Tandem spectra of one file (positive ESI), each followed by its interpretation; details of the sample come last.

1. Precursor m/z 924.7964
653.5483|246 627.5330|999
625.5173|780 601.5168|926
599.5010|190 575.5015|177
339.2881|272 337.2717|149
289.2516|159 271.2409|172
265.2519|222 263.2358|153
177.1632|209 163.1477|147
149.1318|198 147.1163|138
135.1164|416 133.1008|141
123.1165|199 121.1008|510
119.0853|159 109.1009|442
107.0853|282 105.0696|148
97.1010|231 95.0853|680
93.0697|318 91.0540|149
Lipid: TG 56:6 (C59H102O6, [M+NH4]+). Sum composition; the individual chains are not resolved. Retention time: 70.6 min.
Peaks:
  653.5483: C43H73O4+
  627.5330: C41H71O4+
  625.5173: C41H69O4+
  601.5168: C39H69O4+
  599.5010: C39H67O4+
  575.5015: C37H67O4+
  339.2881: C21H39O3+
  337.2717: C21H37O3+
  289.2516: C20H33O+
  271.2409: C20H31+
  265.2519: C18H33O+
  263.2358: C18H31O+
  177.1632: C13H21+
  163.1477: C12H19+
  149.1318: C11H17+
  147.1163: C11H15+
  135.1164: C10H15+
  133.1008: C10H13+
  123.1165: C9H15+
  121.1008: C9H13+
  119.0853: C9H11+
  109.1009: C8H13+
  107.0853: C8H11+
  105.0696: C8H9+
  97.1010: C7H13+
  95.0853: C7H11+
  93.0697: C7H9+
  91.0540: C7H7+

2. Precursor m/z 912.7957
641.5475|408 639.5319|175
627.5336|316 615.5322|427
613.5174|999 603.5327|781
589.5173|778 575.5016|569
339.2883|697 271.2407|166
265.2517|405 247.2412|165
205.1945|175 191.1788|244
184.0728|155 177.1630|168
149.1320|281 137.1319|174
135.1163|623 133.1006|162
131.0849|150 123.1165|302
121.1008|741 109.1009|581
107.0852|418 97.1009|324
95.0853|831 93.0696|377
Level 3: TG 55:5 | C58H102O6 | [M+NH4]+. Retention time: 70.9 min.
Peaks:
  641.5475: C42H73O4+
  639.5319: C42H71O4+
  627.5336: C41H71O4+
  615.5322: C40H71O4+
  613.5174: C40H69O4+
  603.5327: C39H71O4+
  589.5173: C38H69O4+
  575.5016: C37H67O4+
  339.2883: C21H39O3+
  271.2407: C20H31+
  265.2517: C18H33O+
  247.2412: C18H31+
  205.1945: C15H25+
  191.1788: C14H23+
  177.1630: C13H21+
  149.1320: C11H17+
  137.1319: C10H17+
  135.1163: C10H15+
  133.1006: C10H13+
  131.0849: C10H11+
  123.1165: C9H15+
  121.1008: C9H13+
  109.1009: C8H13+
  107.0852: C8H11+
  97.1009: C7H13+
  95.0853: C7H11+
  93.0696: C7H9+

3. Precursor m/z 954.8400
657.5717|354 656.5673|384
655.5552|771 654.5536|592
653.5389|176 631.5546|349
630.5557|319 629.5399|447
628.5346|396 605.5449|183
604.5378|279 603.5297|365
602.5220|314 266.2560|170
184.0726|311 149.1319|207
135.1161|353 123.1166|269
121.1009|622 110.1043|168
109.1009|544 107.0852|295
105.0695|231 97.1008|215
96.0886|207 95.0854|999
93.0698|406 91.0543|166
Formula only (level 4): ion C61H112NO6+; adduct uncertain. Retention time: 71.2 min.
Peaks:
  657.5717: C42H75NO4+•
  655.5552: C42H73NO4+•
  654.5536: C43H74O4+•
  653.5389: C42H71NO4+•
  631.5546: C40H73NO4+•
  630.5557: C41H74O4+•
  629.5399: C40H71NO4+•
  604.5378: C39H72O4+•
  603.5297: C39H71O4+
  602.5220: C39H70O4+•
  184.0726: C9H12O4+•
  149.1319: C11H17+
  135.1161: C10H15+
  123.1166: C9H15+
  121.1009: C9H13+
  109.1009: C8H13+
  107.0852: C8H11+
  105.0695: C8H9+
  97.1008: C7H13+
  95.0854: C7H11+
  93.0698: C7H9+
  91.0543: C7H7+

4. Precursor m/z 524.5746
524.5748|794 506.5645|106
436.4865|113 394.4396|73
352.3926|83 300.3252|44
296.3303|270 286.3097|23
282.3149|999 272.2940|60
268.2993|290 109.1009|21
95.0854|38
Ion C35H74NO+, likely [M]+ of C35H74NO; structure open. Retention time: 72.0 min.
Peaks:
  524.5748: precursor
  506.5645: C35H72N+ (loss of H2O)
  436.4865: C30H62N+ (loss of C5H12O)
  394.4396: C27H56N+ (loss of C8H18O)
  352.3926: C24H50N+ (loss of C11H24O)
  300.3252: C19H42NO+
  296.3303: C20H42N+
  282.3149: C19H40N+
  272.2940: C17H38NO+
  268.2993: C18H38N+

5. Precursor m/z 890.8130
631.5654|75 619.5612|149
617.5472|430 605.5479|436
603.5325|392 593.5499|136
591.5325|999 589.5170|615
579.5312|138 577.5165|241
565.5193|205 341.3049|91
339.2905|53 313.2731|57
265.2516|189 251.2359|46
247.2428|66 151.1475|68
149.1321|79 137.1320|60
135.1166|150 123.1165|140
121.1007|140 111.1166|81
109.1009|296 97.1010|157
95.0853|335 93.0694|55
[M+NH4]+ of TG 53:2, C56H104O6 (rule-based lipid annotation). Retention time: 72.0 min.
Peaks:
  631.5654: C41H75O4+
  619.5612: C40H75O4+
  617.5472: C40H73O4+
  605.5479: C39H73O4+
  603.5325: C39H71O4+
  593.5499: C38H73O4+
  591.5325: C38H71O4+
  589.5170: C38H69O4+
  579.5312: C37H71O4+
  577.5165: C37H69O4+
  565.5193: C36H69O4+
  341.3049: C21H41O3+
  313.2731: C19H37O3+
  265.2516: C18H33O+
  251.2359: C17H31O+
  247.2428: C18H31+
  151.1475: C11H19+
  149.1321: C11H17+
  137.1320: C10H17+
  135.1166: C10H15+
  123.1165: C9H15+
  121.1007: C9H13+
  111.1166: C8H15+
  109.1009: C8H13+
  97.1010: C7H13+
  95.0853: C7H11+
  93.0694: C7H9+

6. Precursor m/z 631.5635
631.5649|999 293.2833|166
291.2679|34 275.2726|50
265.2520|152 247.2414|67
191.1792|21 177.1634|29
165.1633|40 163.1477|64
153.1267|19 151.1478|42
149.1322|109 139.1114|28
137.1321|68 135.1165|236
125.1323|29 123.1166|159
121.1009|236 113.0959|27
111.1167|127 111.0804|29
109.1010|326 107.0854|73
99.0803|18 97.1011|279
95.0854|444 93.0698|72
Ion formula C41H75O4+; adduct and structure open. Retention time: 72.2 min.
Peaks:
  631.5649: precursor
  293.2833: C20H37O+
  291.2679: C20H35O+
  275.2726: C20H35+
  265.2520: C18H33O+
  247.2414: C18H31+
  191.1792: C14H23+
  177.1634: C13H21+
  165.1633: C12H21+
  163.1477: C12H19+
  153.1267: C10H17O+
  151.1478: C11H19+
  149.1322: C11H17+
  139.1114: C9H15O+
  137.1321: C10H17+
  135.1165: C10H15+
  125.1323: C9H17+
  123.1166: C9H15+
  121.1009: C9H13+
  113.0959: C7H13O+
  111.1167: C8H15+
  111.0804: C7H11O+
  109.1010: C8H13+
  107.0854: C8H11+
  99.0803: C6H11O+
  97.1011: C7H13+
  95.0854: C7H11+
  93.0698: C7H9+

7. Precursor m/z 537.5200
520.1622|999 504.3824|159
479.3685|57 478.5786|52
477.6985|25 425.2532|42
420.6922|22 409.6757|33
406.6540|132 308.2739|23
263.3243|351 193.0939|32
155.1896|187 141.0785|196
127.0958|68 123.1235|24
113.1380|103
Unknown. Retention time: 72.6 min.

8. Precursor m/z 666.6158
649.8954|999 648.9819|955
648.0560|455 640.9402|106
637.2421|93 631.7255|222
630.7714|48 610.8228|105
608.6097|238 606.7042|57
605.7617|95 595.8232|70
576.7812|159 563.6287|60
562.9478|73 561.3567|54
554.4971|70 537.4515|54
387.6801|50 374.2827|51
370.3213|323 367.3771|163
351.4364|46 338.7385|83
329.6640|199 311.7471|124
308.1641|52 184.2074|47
No confident match or formula. Retention time: 72.6 min.

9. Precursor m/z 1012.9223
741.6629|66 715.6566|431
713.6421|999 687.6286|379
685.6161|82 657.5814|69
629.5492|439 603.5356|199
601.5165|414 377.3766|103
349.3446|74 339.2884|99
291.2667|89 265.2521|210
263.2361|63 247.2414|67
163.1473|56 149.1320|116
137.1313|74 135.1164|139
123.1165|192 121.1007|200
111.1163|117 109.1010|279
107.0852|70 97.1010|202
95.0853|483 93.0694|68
Lipid: TG 62:4 (C65H118O6, [M+NH4]+). Retention time: 73.4 min.
Peaks:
  715.6566: C47H87O4+
  713.6421: C47H85O4+
  687.6286: C45H83O4+
  657.5814: C43H77O4+
  629.5492: C41H73O4+
  603.5356: C39H71O4+
  601.5165: C39H69O4+
  377.3766: C26H49O+
  349.3446: C24H45O+
  339.2884: C21H39O3+
  291.2667: C20H35O+
  265.2521: C18H33O+
  263.2361: C18H31O+
  247.2414: C18H31+
  163.1473: C12H19+
  149.1320: C11H17+
  137.1313: C10H17+
  135.1164: C10H15+
  123.1165: C9H15+
  121.1007: C9H13+
  111.1163: C8H15+
  109.1010: C8H13+
  107.0852: C8H11+
  97.1010: C7H13+
  95.0853: C7H11+
  93.0694: C7H9+

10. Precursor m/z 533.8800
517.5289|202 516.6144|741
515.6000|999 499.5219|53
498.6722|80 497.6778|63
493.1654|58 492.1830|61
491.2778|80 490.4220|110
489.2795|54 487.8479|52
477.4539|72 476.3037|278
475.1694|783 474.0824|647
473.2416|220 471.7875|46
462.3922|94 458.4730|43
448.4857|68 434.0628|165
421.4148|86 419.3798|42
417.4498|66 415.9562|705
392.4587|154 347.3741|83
Not annotated. Retention time: 75.5 min.

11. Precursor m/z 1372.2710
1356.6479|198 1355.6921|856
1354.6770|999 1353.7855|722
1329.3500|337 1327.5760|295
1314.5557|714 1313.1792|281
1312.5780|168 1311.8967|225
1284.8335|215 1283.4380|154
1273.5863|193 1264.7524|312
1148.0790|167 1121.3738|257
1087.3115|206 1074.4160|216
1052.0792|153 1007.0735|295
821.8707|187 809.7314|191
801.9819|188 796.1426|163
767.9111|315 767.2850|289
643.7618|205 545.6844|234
No confident match or formula. Retention time: 75.7 min.

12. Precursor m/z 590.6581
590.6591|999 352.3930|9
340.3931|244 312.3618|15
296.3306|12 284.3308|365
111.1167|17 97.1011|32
Ion formula C41H84N+; adduct and structure open. Retention time: 76.2 min.
Peaks:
  590.6591: precursor
  340.3931: C23H50N+
  312.3618: C21H46N+
  284.3308: C19H42N+
  111.1167: C8H15+
  97.1011: C7H13+
Candidates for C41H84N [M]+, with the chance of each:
  [(Z)-docos-13-enyl]-heptadecyl-dimethylazanium, CCCCCCCCC=CCCCCCCCCCCCC[N+](C)(C)CCCCCCCCCCCCCCCCC 20%
  none of these 80%

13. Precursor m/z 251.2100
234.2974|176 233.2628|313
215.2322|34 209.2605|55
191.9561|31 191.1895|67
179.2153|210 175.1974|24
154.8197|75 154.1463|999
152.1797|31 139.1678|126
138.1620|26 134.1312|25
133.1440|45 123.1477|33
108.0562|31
Not annotated. Retention time: 87.4 min.

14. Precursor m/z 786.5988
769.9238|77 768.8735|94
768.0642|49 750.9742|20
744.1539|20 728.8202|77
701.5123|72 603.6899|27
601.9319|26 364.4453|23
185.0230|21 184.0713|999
phosphatidylcholine; PC 36:2; C44H84NO8P; [M+H]+. Retention time: 88.0 min.
Peaks:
  701.5123: C39H74O8P+ (loss of C5H11N)

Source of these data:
Organism or sample type: Homo sapiens
MS platform: LTQ Orbitrap Velos
Study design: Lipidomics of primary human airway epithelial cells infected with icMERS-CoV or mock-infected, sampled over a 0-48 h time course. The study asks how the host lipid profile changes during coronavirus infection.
This injection: method: lipidomics LC-MS/MS positive mode, HSS T3 column, LTQ Orbitrap Velos; time: 36 h; treatment: icMERS-CoV infection; material: primary human airway epithelial cells
Project: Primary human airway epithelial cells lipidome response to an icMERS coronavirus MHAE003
